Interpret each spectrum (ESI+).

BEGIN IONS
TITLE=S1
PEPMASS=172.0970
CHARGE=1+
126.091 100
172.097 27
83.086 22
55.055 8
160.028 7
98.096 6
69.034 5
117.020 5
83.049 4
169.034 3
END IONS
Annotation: Ion C8H14NO3+, likely [M+H]+ of C8H13NO3; structure open. Elutes at 1.9 min.
Peak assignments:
- 55.055: C4H7+
- 69.034: C4H5O+
- 83.086: C6H11+ (loss of C2H3NO3)
- 98.096: C6H12N+ (loss of C2H2O3)
- 126.091: C7H12NO+ (loss of CH2O2)
- 172.097: C8H14NO3+ precursor

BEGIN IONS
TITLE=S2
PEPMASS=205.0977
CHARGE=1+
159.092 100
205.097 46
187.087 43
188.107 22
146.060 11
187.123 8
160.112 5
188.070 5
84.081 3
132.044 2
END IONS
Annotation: Ion C11H13N2O2+, likely [M+H]+ of C11H12N2O2; structure open. Elutes at 2.0 min.
Possible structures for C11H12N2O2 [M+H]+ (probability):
- Tryptophan, NC(Cc1c[nH]c2ccccc12)C(=O)O, p=0.26
- not listed, p=0.74
Peak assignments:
- 146.060: C9H8NO+ (loss of C2H5NO)
- 159.092: C10H11N2+ (loss of CH2O2)
- 187.087: C11H11N2O+ (loss of H2O)
- 188.070: C11H10NO2+ (loss of NH3)
- 205.097: C11H13N2O2+ precursor

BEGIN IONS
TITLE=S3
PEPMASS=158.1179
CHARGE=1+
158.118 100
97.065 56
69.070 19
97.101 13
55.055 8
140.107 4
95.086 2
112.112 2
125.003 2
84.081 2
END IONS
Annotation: The ion is C8H16NO2+. Elutes at 2.0 min.
Peak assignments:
- 55.055: C4H7+
- 69.070: C5H9+ (loss of C3H7NO2)
- 97.065: C6H9O+ (loss of C2H7NO)
- 97.101: C7H13+ (loss of CH3NO2)
- 140.107: C8H14NO+ (loss of H2O)
- 158.118: C8H16NO2+ precursor

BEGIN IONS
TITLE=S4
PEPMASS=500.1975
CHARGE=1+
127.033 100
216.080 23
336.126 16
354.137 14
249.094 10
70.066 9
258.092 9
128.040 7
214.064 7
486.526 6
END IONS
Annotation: Unassigned. Elutes at 2.0 min.

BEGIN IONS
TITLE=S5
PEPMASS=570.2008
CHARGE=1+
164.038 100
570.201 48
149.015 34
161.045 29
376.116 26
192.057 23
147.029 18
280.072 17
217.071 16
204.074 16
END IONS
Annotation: No confident match or formula. Elutes at 2.1 min.

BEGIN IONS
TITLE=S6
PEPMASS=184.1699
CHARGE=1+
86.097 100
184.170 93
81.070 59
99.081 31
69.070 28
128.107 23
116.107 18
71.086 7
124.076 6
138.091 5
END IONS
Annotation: The ion is C11H22NO+. Elutes at 2.2 min.
Peak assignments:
- 69.070: C5H9+
- 71.086: C5H11+
- 81.070: C6H9+
- 86.097: C5H12N+ (loss of C6H10O)
- 99.081: C6H11O+ (loss of C5H11N)
- 116.107: C6H14NO+ (loss of C5H8)
- 128.107: C7H14NO+ (loss of C4H8)
- 184.170: C11H22NO+ precursor

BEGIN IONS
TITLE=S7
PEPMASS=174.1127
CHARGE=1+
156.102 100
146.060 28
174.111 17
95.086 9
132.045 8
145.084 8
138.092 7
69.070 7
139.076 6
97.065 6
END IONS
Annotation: Ion C8H16NO3+, likely [M+H]+ of C8H15NO3; structure open. Elutes at 2.2 min.
Peak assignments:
- 69.070: C5H9+
- 95.086: C7H11+ (loss of CH5NO3)
- 97.065: C6H9O+ (loss of C2H7NO2)
- 138.092: C8H12NO+ (loss of 2 H2O)
- 139.076: C8H11O2+ (loss of H2O + NH3)
- 156.102: C8H14NO2+ (loss of H2O)
- 174.111: C8H16NO3+ precursor

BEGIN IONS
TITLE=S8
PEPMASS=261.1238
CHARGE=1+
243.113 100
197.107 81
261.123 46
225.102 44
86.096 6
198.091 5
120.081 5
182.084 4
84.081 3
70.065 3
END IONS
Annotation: The ion is C14H17N2O3+. Elutes at 2.2 min.
Peak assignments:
- 86.096: C5H12N+
- 120.081: C8H10N+
- 197.107: C13H13N2+ (loss of CH2O2 + H2O)
- 198.091: C13H12NO+ (loss of CH5NO2)
- 225.102: C14H13N2O+ (loss of 2 H2O)
- 243.113: C14H15N2O2+ (loss of H2O)
- 261.123: C14H17N2O3+ precursor

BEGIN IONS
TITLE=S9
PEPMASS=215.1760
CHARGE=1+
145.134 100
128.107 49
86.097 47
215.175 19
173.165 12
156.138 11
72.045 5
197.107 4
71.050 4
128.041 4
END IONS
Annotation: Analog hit: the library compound | CCC(=O)NCCCCCNC(C)=O | [M+H]+ | delta +14.0157 | +CH2. So [M+H]+ of C11H22N2O2. Likely change: one more CH2 (methylated form or homolog). Elutes at 2.2 min.
Peak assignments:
- 71.050: C4H7O+
- 72.045: C3H6NO+
- 86.097: C5H12N+
- 128.107: C7H14NO+ (loss of C4H9NO)
- 145.134: C7H17N2O+ (loss of C4H6O)
- 156.138: C9H18NO+ (loss of C2H5NO)
- 173.165: C9H21N2O+ (loss of C2H2O)
- 215.175: C11H23N2O2+ precursor

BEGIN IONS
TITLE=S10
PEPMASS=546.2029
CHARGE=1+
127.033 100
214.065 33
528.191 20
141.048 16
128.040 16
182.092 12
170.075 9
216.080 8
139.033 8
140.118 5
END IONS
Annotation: Unknown. Elutes at 2.2 min.

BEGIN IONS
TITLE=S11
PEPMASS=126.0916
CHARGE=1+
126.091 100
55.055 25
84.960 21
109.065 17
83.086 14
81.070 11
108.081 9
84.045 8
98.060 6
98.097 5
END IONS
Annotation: Ion C7H12NO+, likely [M+H]+ of C7H11NO; structure open. Likely class: Organonitrogen compounds. Elutes at 2.3 min.
Possible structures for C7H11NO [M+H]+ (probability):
- cyclohexyl isocyanate, O=C=NC1CCCCC1, p=0.18
- 3-isocyanatohex-1-ene, C=CC(CCC)N=C=O, p=0.07
- 1-isocyanatohex-3-ene, CCC=CCCN=C=O, p=0.06
- not listed, p=0.69
Peak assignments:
- 55.055: C4H7+ (loss of C3H5NO)
- 81.070: C6H9+ (loss of CH3NO)
- 83.086: C6H11+ (loss of HNCO)
- 84.045: C4H6NO+ (loss of C3H6)
- 98.060: C5H8NO+ (loss of C2H4)
- 98.097: C6H12N+ (loss of CO)
- 108.081: C7H10N+ (loss of H2O)
- 109.065: C7H9O+ (loss of NH3)
- 126.091: C7H12NO+ precursor

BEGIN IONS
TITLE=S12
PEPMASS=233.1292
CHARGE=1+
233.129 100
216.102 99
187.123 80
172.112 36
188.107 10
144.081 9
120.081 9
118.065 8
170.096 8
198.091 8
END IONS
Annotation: The ion is C13H17N2O2+. Elutes at 2.3 min.
Peak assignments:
- 118.065: C8H8N+
- 120.081: C8H10N+
- 144.081: C10H10N+ (loss of C3H7NO2)
- 170.096: C12H12N+ (loss of CH5NO2)
- 172.112: C12H14N+ (loss of CH3NO2)
- 187.123: C12H15N2+ (loss of CH2O2)
- 188.107: C12H14NO+ (loss of CH3NO)
- 198.091: C13H12NO+ (loss of H2O + NH3)
- 216.102: C13H14NO2+ (loss of NH3)
- 233.129: C13H17N2O2+ precursor

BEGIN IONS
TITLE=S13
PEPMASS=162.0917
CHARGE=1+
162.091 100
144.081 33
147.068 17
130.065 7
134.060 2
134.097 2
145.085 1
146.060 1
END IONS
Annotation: Ion C10H12NO+, likely [M+H]+ of C10H11NO; structure open. Elutes at 2.3 min.
Peak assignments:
- 130.065: C9H8N+ (loss of CH4O)
- 134.060: C8H8NO+ (loss of C2H4)
- 134.097: C9H12N+ (loss of CO)
- 144.081: C10H10N+ (loss of H2O)
- 147.068: C9H9NO+•
- 162.091: C10H12NO+ precursor

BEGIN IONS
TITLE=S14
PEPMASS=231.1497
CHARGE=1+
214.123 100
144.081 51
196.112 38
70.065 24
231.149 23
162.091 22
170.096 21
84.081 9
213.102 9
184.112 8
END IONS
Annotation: Ion C14H19N2O+, likely [M+H]+ of C14H18N2O; structure open. Likely class: Indoles and derivatives. Elutes at 2.4 min.
Peak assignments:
- 70.065: C4H8N+
- 84.081: C5H10N+
- 144.081: C10H10N+ (loss of C4H9NO)
- 162.091: C10H12NO+ (loss of C4H7N)
- 170.096: C12H12N+ (loss of C2H7NO)
- 184.112: C13H14N+ (loss of CH5NO)
- 196.112: C14H14N+ (loss of H2O + NH3)
- 214.123: C14H16NO+ (loss of NH3)
- 231.149: C14H19N2O+ precursor

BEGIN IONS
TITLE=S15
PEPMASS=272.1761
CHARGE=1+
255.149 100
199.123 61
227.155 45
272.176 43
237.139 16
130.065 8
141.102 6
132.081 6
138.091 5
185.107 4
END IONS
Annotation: The ion is C16H22N3O+. Elutes at 2.5 min.
Peak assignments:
- 130.065: C9H8N+
- 132.081: C9H10N+
- 138.091: C8H12NO+
- 141.102: C7H13N2O+
- 199.123: C13H15N2+ (loss of C3H7NO)
- 227.155: C15H19N2+ (loss of CH3NO)
- 237.139: C16H17N2+ (loss of H2O + NH3)
- 255.149: C16H19N2O+ (loss of NH3)
- 272.176: C16H22N3O+ precursor

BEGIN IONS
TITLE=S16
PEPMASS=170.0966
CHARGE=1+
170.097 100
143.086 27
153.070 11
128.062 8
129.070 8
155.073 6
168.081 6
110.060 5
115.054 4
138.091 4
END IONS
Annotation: The ion is C12H12N+. Elutes at 2.5 min.
Peak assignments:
- 115.054: C9H7+ (loss of C3H5N)
- 128.062: C10H8+•
- 129.070: C10H9+ (loss of C2H3N)
- 143.086: C11H11+ (loss of HCN)
- 153.070: C12H9+ (loss of NH3)
- 155.073: C11H9N+•
- 170.097: C12H12N+ precursor

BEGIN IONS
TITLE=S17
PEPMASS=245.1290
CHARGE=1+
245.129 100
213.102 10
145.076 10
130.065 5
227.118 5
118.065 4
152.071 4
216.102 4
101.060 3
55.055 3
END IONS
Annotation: Best ion formula, uncertain: C14H17N2O2+. Elutes at 2.5 min.
Peak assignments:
- 55.055: C4H7+
- 101.060: C5H9O2+
- 118.065: C8H8N+
- 130.065: C9H8N+
- 145.076: C9H9N2+
- 152.071: C8H10NO2+ (loss of C6H7N)
- 213.102: C13H13N2O+ (loss of CH4O)
- 216.102: C13H14NO2+ (loss of CH3N)
- 227.118: C14H15N2O+ (loss of H2O)
- 245.129: C14H17N2O2+ precursor

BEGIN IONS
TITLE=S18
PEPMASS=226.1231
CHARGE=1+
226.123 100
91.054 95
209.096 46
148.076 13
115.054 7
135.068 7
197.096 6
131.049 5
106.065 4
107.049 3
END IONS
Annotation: The ion is C15H16NO+. Elutes at 2.5 min.
Peak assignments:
- 91.054: C7H7+
- 115.054: C9H7+
- 131.049: C9H7O+ (loss of C6H9N)
- 148.076: C9H10NO+ (loss of C6H6)
- 197.096: C14H13O+ (loss of CH3N)
- 209.096: C15H13O+ (loss of NH3)
- 226.123: C15H16NO+ precursor

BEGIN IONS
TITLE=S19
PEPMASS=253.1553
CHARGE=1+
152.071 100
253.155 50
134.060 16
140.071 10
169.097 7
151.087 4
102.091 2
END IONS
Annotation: Ion C13H21N2O3+, likely [M+H]+ of C13H20N2O3; structure open. Likely class: Pyridines and derivatives. Elutes at 2.6 min.
Peak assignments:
- 134.060: C8H8NO+
- 140.071: C7H10NO2+
- 152.071: C8H10NO2+
- 169.097: C8H13N2O2+ (loss of C5H8O)
- 253.155: C13H21N2O3+ precursor

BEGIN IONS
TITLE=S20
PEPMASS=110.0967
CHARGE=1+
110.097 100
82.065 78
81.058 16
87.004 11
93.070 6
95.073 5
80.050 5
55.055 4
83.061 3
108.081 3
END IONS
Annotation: Ion C7H12N+, likely [M+H]+ of C7H11N; structure open. Elutes at 2.6 min.
Peak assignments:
- 55.055: C4H7+ (loss of C3H5N)
- 80.050: C5H6N+ (loss of C2H6)
- 82.065: C5H8N+ (loss of C2H4)
- 93.070: C7H9+ (loss of NH3)
- 110.097: C7H12N+ precursor

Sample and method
Source given for the study: environmental samples
Mass spectrometer: Q Exactive
Preparation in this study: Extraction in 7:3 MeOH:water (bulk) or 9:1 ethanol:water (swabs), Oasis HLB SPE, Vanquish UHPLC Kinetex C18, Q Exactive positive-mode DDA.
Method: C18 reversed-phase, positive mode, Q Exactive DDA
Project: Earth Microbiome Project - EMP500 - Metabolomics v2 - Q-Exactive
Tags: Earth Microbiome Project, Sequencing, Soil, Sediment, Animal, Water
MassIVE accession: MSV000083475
